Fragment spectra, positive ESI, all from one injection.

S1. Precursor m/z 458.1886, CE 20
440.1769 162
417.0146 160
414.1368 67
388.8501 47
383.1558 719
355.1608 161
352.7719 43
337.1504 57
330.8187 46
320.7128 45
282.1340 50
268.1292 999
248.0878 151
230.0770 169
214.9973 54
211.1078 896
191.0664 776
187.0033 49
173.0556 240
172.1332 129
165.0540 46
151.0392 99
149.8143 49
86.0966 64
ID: Ion C18H28N5O9+, likely [M+H]+ of C18H27N5O9; structure open.
Peak assignments: m/z 86.0966 C5H12N+ | m/z 151.0392 C8H7O3+ | m/z 165.0540 C9H9O3+ | m/z 172.1332 C9H18NO2+ | m/z 173.0556 C6H9N2O4+ | m/z 191.0664 C6H11N2O5+ | m/z 211.1078 C10H15N2O3+ | m/z 230.0770 C8H12N3O5+ | m/z 248.0878 C8H14N3O6+ | m/z 268.1292 C12H18N3O4+ | m/z 282.1340 C14H20NO5+ | m/z 355.1608 C15H23N4O6+ | m/z 383.1558 C16H23N4O7+ (loss of C2H5NO2)

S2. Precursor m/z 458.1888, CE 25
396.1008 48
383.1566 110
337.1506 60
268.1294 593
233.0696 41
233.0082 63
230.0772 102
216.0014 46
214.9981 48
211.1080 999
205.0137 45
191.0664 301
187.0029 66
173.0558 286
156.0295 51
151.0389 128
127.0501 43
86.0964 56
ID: Ion C18H28N5O9+, likely [M+H]+ of C18H27N5O9; structure open.
Peak assignments: m/z 86.0964 C5H12N+ | m/z 127.0501 C5H7N2O2+ | m/z 151.0389 C8H7O3+ | m/z 156.0295 C6H6NO4+ | m/z 173.0558 C6H9N2O4+ | m/z 191.0664 C6H11N2O5+ | m/z 211.1080 C10H15N2O3+ | m/z 230.0772 C8H12N3O5+ | m/z 268.1294 C12H18N3O4+ | m/z 383.1566 C16H23N4O7+ (loss of C2H5NO2)

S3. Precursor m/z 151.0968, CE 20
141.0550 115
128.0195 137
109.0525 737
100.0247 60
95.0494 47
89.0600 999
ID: Ion C6H15O4+, likely [M+H]+ of C6H14O4; structure open.
Candidates for C6H14O4 [M+H]+, with the chance of each: Triethylene glycol, OCCOCCOCCO, p=0.46 | other, p=0.54
Peak assignments: m/z 89.0600 C4H9O2+ (loss of C2H6O2)

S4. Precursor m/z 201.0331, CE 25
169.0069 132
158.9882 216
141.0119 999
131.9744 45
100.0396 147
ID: Ion formula C7H9N2O3S+; adduct and structure open. Possibly formed in the source.
Peak assignments: m/z 100.0396 C4H6NO2+ | m/z 131.9744 C3H2NO3S+ (loss of C4H7N) | m/z 141.0119 C5H5N2OS+ (loss of C2H4O2) | m/z 169.0069 C6H5N2O2S+ (loss of CH4O)

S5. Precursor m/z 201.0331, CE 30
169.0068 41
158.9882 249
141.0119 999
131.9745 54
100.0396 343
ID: Ion formula C7H9N2O3S+; adduct and structure open. Possibly formed in the source.
Peak assignments: m/z 100.0396 C4H6NO2+ | m/z 131.9745 C3H2NO3S+ (loss of C4H7N) | m/z 141.0119 C5H5N2OS+ (loss of C2H4O2) | m/z 169.0068 C6H5N2O2S+ (loss of CH4O)

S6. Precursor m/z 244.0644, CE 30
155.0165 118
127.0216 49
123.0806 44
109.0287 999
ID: Ion formula C10H14NO4S+; adduct and structure open.
Peak assignments: m/z 109.0287 C6H5O2+ | m/z 123.0806 C8H11O+ | m/z 127.0216 C6H7OS+ | m/z 155.0165 C7H7O2S+ (loss of C3H7NO2)

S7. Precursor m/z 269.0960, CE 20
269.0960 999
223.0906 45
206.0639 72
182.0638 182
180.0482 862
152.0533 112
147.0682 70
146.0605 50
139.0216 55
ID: Ion formula C12H17N2O3S+; adduct and structure open.
Peak assignments: m/z 139.0216 C7H7OS+ | m/z 146.0605 C9H8NO+ | m/z 152.0533 C8H10NS+ | m/z 180.0482 C9H10NOS+ (loss of C3H7NO2) | m/z 182.0638 C9H12NOS+ (loss of C3H5NO2) | m/z 206.0639 C11H12NOS+ (loss of CH5NO2) | m/z 223.0906 C11H15N2OS+ (loss of CH2O2) | m/z 269.0960 C12H17N2O3S+ precursor

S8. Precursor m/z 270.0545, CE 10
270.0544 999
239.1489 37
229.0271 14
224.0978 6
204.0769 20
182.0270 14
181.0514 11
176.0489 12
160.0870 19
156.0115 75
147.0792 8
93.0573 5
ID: Ion C10H12N3O4S+, likely [M+H]+ of C10H11N3O4S; structure open.
Candidates for C10H11N3O4S [M+H]+, with the chance of each: 5-Hydroxysulfamethoxazole, Nc1ccc(S(=O)(=O)Nc2cc(CO)on2)cc1, p=0.29 | Sulfamethoxazole hydroxylamine, Cc1cc(NS(=O)(=O)c2ccc(NO)cc2)no1, p=0.15 | other, p=0.56
Peak assignments: m/z 147.0792 C8H9N3+• | m/z 156.0115 C6H6NO2S+ | m/z 160.0870 C9H10N3+ | m/z 182.0270 C8H8NO2S+ (loss of C2H4N2O2) | m/z 204.0769 C10H10N3O2+ (loss of H2O2S) | m/z 270.0544 C10H12N3O4S+ precursor

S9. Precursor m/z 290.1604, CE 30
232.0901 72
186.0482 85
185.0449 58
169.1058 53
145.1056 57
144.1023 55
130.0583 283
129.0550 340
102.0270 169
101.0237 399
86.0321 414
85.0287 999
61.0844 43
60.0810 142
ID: acylcarnitine; CAR 6:1;O2; C13H23NO6; [M+H]+.
Peak assignments: m/z 60.0810 C3H10N+ | m/z 85.0287 C4H5O2+ | m/z 101.0237 C4H5O3+ | m/z 129.0550 C6H9O3+ | m/z 144.1023 C7H14NO2+

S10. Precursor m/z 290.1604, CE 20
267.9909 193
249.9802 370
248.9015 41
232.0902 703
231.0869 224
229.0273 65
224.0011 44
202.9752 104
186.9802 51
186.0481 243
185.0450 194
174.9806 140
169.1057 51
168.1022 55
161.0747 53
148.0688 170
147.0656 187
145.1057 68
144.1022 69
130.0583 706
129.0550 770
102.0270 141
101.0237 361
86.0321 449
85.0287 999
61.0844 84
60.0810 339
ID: [M+H]+ of CAR 6:1;O2, C13H23NO6 (rule-based lipid annotation).
Peak assignments: m/z 60.0810 C3H10N+ | m/z 85.0287 C4H5O2+ | m/z 101.0237 C4H5O3+ | m/z 129.0550 C6H9O3+ | m/z 144.1022 C7H14NO2+ | m/z 147.0656 C6H11O4+ | m/z 168.1022 C9H14NO2+ | m/z 231.0869 C10H15O6+ (loss of C3H9N)

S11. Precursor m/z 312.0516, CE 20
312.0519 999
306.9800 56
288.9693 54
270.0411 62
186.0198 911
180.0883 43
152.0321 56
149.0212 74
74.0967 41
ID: Ion C11H15NNaO6S+, likely [M+Na]+ of C11H15NO6S; structure open. Class: Carboxylic acids and derivatives.
Peak assignments: m/z 74.0967 C4H12N+ | m/z 149.0212 C6H6NaO3+ | m/z 152.0321 C5H7NNaO3+ | m/z 270.0411 C9H13NNaO5S+ (loss of C2H2O) | m/z 312.0519 C11H15NNaO6S+ precursor

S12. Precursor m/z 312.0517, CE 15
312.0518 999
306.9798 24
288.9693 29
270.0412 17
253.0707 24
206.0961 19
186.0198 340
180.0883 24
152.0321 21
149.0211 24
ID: Ion C11H15NNaO6S+, likely [M+Na]+ of C11H15NO6S; structure open.
Peak assignments: m/z 149.0211 C6H6NaO3+ | m/z 152.0321 C5H7NNaO3+ | m/z 270.0412 C9H13NNaO5S+ (loss of C2H2O) | m/z 312.0518 C11H15NNaO6S+ precursor

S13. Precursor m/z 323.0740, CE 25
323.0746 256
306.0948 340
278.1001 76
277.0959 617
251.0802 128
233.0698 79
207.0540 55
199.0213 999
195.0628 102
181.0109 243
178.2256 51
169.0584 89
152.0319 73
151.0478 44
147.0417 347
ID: Ion C13H16NaO8+, likely [M+Na]+ of C13H16O8; structure open. Class: Organooxygen compounds.
Peak assignments: m/z 147.0417 C7H8NaO2+ | m/z 181.0109 C6H6NaO5+ | m/z 195.0628 C8H12NaO4+ | m/z 199.0213 C6H8NaO6+ | m/z 323.0746 C13H16NaO8+ precursor

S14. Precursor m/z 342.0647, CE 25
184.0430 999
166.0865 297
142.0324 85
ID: Tentative composition C14H16NO7S+. Class: Organooxygen compounds.
Peak assignments: m/z 142.0324 C6H8NOS+ | m/z 166.0865 C9H12NO2+ | m/z 184.0430 C8H10NO2S+

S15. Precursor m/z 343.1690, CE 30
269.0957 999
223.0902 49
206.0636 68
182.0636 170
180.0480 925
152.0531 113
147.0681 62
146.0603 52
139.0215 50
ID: Ion C16H27N2O4S+, likely [M+H]+ of C16H26N2O4S; structure open. Class: Carboxylic acids and derivatives.
Peak assignments: m/z 139.0215 C7H7OS+ | m/z 146.0603 C9H8NO+ | m/z 152.0531 C8H10NS+ | m/z 180.0480 C9H10NOS+ | m/z 182.0636 C9H12NOS+ | m/z 223.0902 C11H15N2OS+ | m/z 269.0957 C12H17N2O3S+ (loss of C4H10O)

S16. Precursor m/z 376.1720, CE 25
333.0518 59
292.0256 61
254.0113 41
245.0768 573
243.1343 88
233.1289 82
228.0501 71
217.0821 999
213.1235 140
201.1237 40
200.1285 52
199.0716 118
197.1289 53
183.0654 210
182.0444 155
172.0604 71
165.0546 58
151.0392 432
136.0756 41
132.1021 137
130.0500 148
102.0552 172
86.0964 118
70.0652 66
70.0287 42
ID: Ion C15H26N3O8+, likely [M+H]+ of C15H25N3O8; structure open.
Candidates for C15H25N3O8 [M+H]+, with the chance of each: Asp-Glu-Ile, CCC(C)C(NC(=O)C(CCC(=O)O)NC(=O)C(N)CC(=O)O)C(=O)O, p=0.09 | Asp-Glu-Leu, CC(C)CC(NC(=O)C(CCC(=O)O)NC(=O)C(N)CC(=O)O)C(=O)O, p=0.08 | other, p=0.83
Peak assignments: m/z 70.0287 C3H4NO+ | m/z 70.0652 C4H8N+ | m/z 86.0964 C5H12N+ | m/z 102.0552 C4H8NO2+ | m/z 130.0500 C5H8NO3+ | m/z 132.1021 C6H14NO2+ | m/z 136.0756 C8H10NO+ | m/z 151.0392 C8H7O3+ | m/z 165.0546 C9H9O3+ | m/z 172.0604 C7H10NO4+ | m/z 182.0444 C8H8NO4+ | m/z 183.0654 C9H11O4+ | m/z 197.1289 C10H17N2O2+ | m/z 199.0716 C8H11N2O4+ | m/z 200.1285 C10H18NO3+ | m/z 201.1237 C9H17N2O3+ | m/z 213.1235 C10H17N2O3+ | m/z 217.0821 C8H13N2O5+ | m/z 228.0501 C9H10NO6+ | m/z 233.1289 C13H17N2O2+ | m/z 243.1343 C11H19N2O4+ | m/z 245.0768 C9H13N2O6+

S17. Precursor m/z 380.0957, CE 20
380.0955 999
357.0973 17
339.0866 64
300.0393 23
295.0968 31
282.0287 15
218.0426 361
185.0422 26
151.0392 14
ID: Ion C15H19NNaO9+, likely [M+Na]+ of C15H19NO9; structure open.
Candidates for C15H19NO9 [M+Na]+, with the chance of each: cyclo-dopa 5-O-glucoside, O=C(O)C1Cc2cc(OC3OC(CO)C(O)C(O)C3O)c(O)cc2N1, p=0.11 | COc1cc(C=C[N+](=O)[O-])ccc1OC1OC(CO)C(O)C(O)C1O, p=0.03 | other, p=0.86
Peak assignments: m/z 151.0392 C8H7O3+ | m/z 185.0422 C6H10NaO5+ | m/z 218.0426 C9H9NNaO4+ | m/z 380.0955 C15H19NNaO9+ precursor

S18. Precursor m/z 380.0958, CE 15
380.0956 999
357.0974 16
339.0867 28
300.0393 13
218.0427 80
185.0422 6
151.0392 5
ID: Ion C15H19NNaO9+, likely [M+Na]+ of C15H19NO9; structure open.
Candidates for C15H19NO9 [M+Na]+, with the chance of each: cyclo-dopa 5-O-glucoside, O=C(O)C1Cc2cc(OC3OC(CO)C(O)C(O)C3O)c(O)cc2N1, p=0.11 | COc1cc(C=C[N+](=O)[O-])ccc1OC1OC(CO)C(O)C(O)C1O, p=0.03 | other, p=0.86
Peak assignments: m/z 151.0392 C8H7O3+ | m/z 185.0422 C6H10NaO5+ | m/z 218.0427 C9H9NNaO4+ | m/z 380.0956 C15H19NNaO9+ precursor

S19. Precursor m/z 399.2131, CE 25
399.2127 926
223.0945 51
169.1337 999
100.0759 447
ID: Best formula C19H30N2O7 as [M+H]+; not identified further.
Peak assignments: m/z 100.0759 C5H10NO+ | m/z 169.1337 C9H17N2O+ | m/z 399.2127 C19H31N2O7+ precursor

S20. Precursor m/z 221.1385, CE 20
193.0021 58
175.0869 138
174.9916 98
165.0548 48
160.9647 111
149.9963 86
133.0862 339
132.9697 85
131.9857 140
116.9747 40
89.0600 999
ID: Ion C10H21O5+, likely [M+H]+ of C10H20O5; structure open.
Candidates, with the chance of each: 15-Crown-5, C1COCCOCCOCCOCCO1 as [M+H]+, p=0.50 | pentaethylene glycol, OCCOCCOCCOCCOCCO as [M+H-H2O]+, p=0.14 | other, p=0.36
Peak assignments: m/z 89.0600 C4H9O2+ | m/z 133.0862 C6H13O3+ (loss of C4H8O2)

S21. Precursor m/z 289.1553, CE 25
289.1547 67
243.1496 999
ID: Ion formula C16H21N2O3+; adduct and structure open.
Peak assignments: m/z 243.1496 C15H19N2O+ (loss of CH2O2) | m/z 289.1547 C16H21N2O3+ precursor

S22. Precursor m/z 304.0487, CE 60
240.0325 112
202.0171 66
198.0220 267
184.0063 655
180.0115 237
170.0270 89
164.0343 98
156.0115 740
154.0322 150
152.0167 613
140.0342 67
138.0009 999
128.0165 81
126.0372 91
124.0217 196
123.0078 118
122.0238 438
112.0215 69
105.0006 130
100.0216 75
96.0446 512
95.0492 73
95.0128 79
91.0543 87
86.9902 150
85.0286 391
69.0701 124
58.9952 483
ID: Ion C11H14NO7S+, likely [M+H]+ of C11H13NO7S; structure open.
Peak assignments: m/z 58.9952 C2H3S+ | m/z 69.0701 C5H9+ | m/z 85.0286 C4H5O2+ | m/z 86.9902 C3H3OS+ | m/z 91.0543 C7H7+ | m/z 95.0128 C5H3O2+ | m/z 95.0492 C6H7O+ | m/z 96.0446 C5H6NO+ | m/z 100.0216 C4H6NS+ | m/z 105.0006 C3H5O2S+ | m/z 112.0215 C5H6NS+ | m/z 122.0238 C6H4NO2+ | m/z 124.0217 C6H6NS+ | m/z 126.0372 C6H8NS+ | m/z 128.0165 C5H6NOS+ | m/z 138.0009 C6H4NOS+ | m/z 140.0342 C6H6NO3+ | m/z 152.0167 C7H6NOS+ | m/z 154.0322 C7H8NOS+ | m/z 156.0115 C6H6NO2S+ | m/z 164.0343 C8H6NO3+ | m/z 170.0270 C7H8NO2S+ | m/z 180.0115 C8H6NO2S+ | m/z 184.0063 C7H6NO3S+ | m/z 198.0220 C8H8NO3S+ | m/z 202.0171 C7H8NO4S+ | m/z 240.0325 C10H10NO4S+ (loss of CH2O2 + H2O)

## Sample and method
Study organism: Homo sapiens
Dataset: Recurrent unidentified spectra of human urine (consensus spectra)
